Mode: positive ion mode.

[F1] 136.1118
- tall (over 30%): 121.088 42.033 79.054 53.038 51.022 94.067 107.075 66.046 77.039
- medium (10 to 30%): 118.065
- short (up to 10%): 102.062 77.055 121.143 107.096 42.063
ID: Composition C9H14N+; not identified further. Elutes at 17.1 min.
Assigned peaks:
- 42.033: C2H4N+
- 51.022: C4H3+
- 53.038: C4H5+
- 77.039: C6H5+
- 79.054: C6H7+
- 121.088: C8H11N+•

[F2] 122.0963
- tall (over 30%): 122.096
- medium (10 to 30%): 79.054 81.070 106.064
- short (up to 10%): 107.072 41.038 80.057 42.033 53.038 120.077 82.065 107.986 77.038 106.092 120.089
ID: Composition C8H12N+; not identified further. Class: Pyridines and derivatives. Elutes at 17.1 min.
Assigned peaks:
- 41.038: C3H5+
- 53.038: C4H5+
- 77.038: C6H5+
- 79.054: C6H7+
- 81.070: C6H9+
- 82.065: C5H8N+
- 107.072: C7H9N+•
- 122.096: C8H12N+ (precursor)

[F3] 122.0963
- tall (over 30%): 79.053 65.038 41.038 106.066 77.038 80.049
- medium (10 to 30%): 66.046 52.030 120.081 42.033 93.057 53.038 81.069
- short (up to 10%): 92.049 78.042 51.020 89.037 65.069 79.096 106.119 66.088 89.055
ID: C8H12N+; most likely C8H11N as [M+H]+. No structure assigned. Elutes at 17.1 min.
Assigned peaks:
- 41.038: C3H5+
- 42.033: C2H4N+
- 53.038: C4H5+
- 65.038: C5H5+
- 77.038: C6H5+
- 79.053: C6H7+
- 80.049: C5H6N+
- 81.069: C6H9+
- 92.049: C6H6N+
- 93.057: C6H7N+•
- 106.066: C7H8N+
Possible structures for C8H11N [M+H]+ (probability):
- 2,4,6-Trimethylpyridine, Cc1cc(C)nc(C)c1 28%
- 2,3,6-trimethylpyridine, Cc1ccc(C)c(C)n1 6%
- 2,3,5-Trimethylpyridine, Cc1cnc(C)c(C)c1 4%
- something else 62%

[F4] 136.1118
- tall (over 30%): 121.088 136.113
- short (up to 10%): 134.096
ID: Composition C9H14N+; not identified further. Elutes at 17.0 min.
Assigned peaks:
- 121.088: C8H11N+•
- 136.113: C9H14N+ (precursor)

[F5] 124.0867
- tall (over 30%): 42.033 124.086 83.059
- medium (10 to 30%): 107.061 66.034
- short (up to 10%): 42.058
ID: Composition C6H10N3+; not identified further. Elutes at 17.1 min.
Assigned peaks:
- 42.033: C2H4N+
- 66.034: C4H4N+
- 83.059: C4H7N2+
- 107.061: C6H7N2+
- 124.086: C6H10N3+ (precursor)

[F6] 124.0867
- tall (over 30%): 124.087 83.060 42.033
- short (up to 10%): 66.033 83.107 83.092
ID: Composition C6H10N3+; not identified further. Elutes at 17.0 min.
Assigned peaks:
- 42.033: C2H4N+
- 83.060: C4H7N2+
- 124.087: C6H10N3+ (precursor)

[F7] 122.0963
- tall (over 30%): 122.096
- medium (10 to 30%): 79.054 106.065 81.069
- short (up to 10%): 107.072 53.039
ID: Composition C8H12N+; not identified further. Elutes at 17.1 min.
Assigned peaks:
- 53.039: C4H5+
- 79.054: C6H7+
- 81.069: C6H9+
- 106.065: C7H8N+
- 107.072: C7H9N+•
- 122.096: C8H12N+ (precursor)

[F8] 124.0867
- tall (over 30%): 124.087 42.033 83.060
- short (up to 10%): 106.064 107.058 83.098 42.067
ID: Composition C6H10N3+; not identified further. Elutes at 17.0 min.
Assigned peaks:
- 42.033: C2H4N+
- 83.060: C4H7N2+
- 124.087: C6H10N3+ (precursor)

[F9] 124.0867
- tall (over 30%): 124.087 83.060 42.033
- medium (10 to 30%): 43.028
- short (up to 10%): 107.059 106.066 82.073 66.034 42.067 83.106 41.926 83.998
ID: Composition C6H10N3+; not identified further. Elutes at 17.1 min.
Assigned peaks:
- 42.033: C2H4N+
- 83.060: C4H7N2+
- 124.087: C6H10N3+ (precursor)

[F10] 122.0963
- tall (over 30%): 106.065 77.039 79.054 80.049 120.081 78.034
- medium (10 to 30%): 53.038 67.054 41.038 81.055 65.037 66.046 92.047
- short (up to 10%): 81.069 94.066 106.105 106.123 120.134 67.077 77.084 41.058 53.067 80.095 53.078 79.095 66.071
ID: C8H12N+; most likely C8H11N as [M+H]+. No structure assigned. Elutes at 17.1 min.
Assigned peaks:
- 41.038: C3H5+
- 53.038: C4H5+
- 67.054: C5H7+
- 77.039: C6H5+
- 78.034: C5H4N+
- 79.054: C6H7+
- 80.049: C5H6N+
- 81.069: C6H9+
- 94.066: C6H8N+
- 106.065: C7H8N+
Possible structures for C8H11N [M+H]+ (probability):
- 2,4,6-Trimethylpyridine, Cc1cc(C)nc(C)c1 28%
- 2,3,6-trimethylpyridine, Cc1ccc(C)c(C)n1 6%
- 2,3,5-Trimethylpyridine, Cc1cnc(C)c(C)c1 4%
- something else 62%

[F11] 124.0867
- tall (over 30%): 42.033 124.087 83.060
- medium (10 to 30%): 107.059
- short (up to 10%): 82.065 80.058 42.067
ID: Composition C6H10N3+; not identified further. Elutes at 17.0 min.
Assigned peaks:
- 42.033: C2H4N+
- 82.065: C5H8N+
- 83.060: C4H7N2+
- 124.087: C6H10N3+ (precursor)

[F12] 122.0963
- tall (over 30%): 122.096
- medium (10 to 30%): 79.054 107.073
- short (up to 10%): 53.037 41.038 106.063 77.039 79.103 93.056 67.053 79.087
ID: C8H12N+; most likely C8H11N as [M+H]+. No structure assigned. Class: Pyridines and derivatives. Elutes at 17.2 min.
Assigned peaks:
- 41.038: C3H5+
- 77.039: C6H5+
- 79.054: C6H7+
- 107.073: C7H9N+•
- 122.096: C8H12N+ (precursor)
Possible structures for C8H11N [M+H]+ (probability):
- 2,4,6-Trimethylpyridine, Cc1cc(C)nc(C)c1 48%
- 2,3,6-trimethylpyridine, Cc1ccc(C)c(C)n1 6%
- something else 46%

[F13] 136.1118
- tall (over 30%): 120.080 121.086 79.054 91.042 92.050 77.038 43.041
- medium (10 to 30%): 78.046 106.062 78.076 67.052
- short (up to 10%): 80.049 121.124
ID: Composition C9H14N+; not identified further. Elutes at 17.1 min.
Assigned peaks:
- 77.038: C6H5+
- 78.046: C6H6+•
- 79.054: C6H7+
- 80.049: C5H6N+
- 92.050: C6H6N+
- 120.080: C8H10N+

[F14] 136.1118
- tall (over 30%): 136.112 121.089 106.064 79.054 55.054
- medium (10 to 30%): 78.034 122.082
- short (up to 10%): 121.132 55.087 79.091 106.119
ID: Composition C9H14N+; not identified further. Elutes at 17.0 min.
Assigned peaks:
- 55.054: C4H7+
- 78.034: C5H4N+
- 79.054: C6H7+
- 121.089: C8H11N+•
- 136.112: C9H14N+ (precursor)

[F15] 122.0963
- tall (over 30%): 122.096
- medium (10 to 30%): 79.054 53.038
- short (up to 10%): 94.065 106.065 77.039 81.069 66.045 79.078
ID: Composition C8H12N+; not identified further. Elutes at 17.0 min.
Assigned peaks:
- 53.038: C4H5+
- 77.039: C6H5+
- 79.054: C6H7+
- 81.069: C6H9+
- 94.065: C6H8N+
- 106.065: C7H8N+
- 122.096: C8H12N+ (precursor)

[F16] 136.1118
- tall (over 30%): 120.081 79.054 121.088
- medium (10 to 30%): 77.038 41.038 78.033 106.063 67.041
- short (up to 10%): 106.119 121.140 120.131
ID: Composition C9H14N+; not identified further. Elutes at 17.2 min.
Assigned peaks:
- 41.038: C3H5+
- 77.038: C6H5+
- 78.033: C5H4N+
- 79.054: C6H7+
- 120.081: C8H10N+
- 121.088: C8H11N+•

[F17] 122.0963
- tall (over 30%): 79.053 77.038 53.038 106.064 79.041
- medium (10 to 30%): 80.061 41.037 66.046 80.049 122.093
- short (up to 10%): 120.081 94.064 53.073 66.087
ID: Composition C8H12N+; not identified further. Elutes at 17.0 min.
Assigned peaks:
- 53.038: C4H5+
- 77.038: C6H5+
- 79.041: C5H5N+•
- 79.053: C6H7+
- 80.049: C5H6N+
- 94.064: C6H8N+
- 106.064: C7H8N+

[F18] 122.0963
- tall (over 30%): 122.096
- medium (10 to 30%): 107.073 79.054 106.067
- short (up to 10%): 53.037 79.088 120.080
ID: C8H12N+; most likely C8H11N as [M+H]+. No structure assigned. Elutes at 16.9 min.
Assigned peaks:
- 79.054: C6H7+
- 107.073: C7H9N+•
- 122.096: C8H12N+ (precursor)
Possible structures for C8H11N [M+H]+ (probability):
- 2,4,6-Trimethylpyridine, Cc1cc(C)nc(C)c1 48%
- 2,3,6-trimethylpyridine, Cc1ccc(C)c(C)n1 6%
- something else 46%

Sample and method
Organism: Aspergillus section Flavi
Instrument: Agilent Quadrupole Time-of-Flight LC/MS
Study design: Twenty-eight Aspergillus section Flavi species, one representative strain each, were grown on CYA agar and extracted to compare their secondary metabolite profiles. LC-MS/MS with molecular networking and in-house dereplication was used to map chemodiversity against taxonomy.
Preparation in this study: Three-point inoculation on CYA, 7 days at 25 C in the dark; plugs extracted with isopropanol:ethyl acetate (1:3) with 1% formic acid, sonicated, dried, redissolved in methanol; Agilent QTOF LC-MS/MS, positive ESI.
Material: agar culture plugs
Medium: Czapek yeast agar (CYA)
Time: 7 days
Extract: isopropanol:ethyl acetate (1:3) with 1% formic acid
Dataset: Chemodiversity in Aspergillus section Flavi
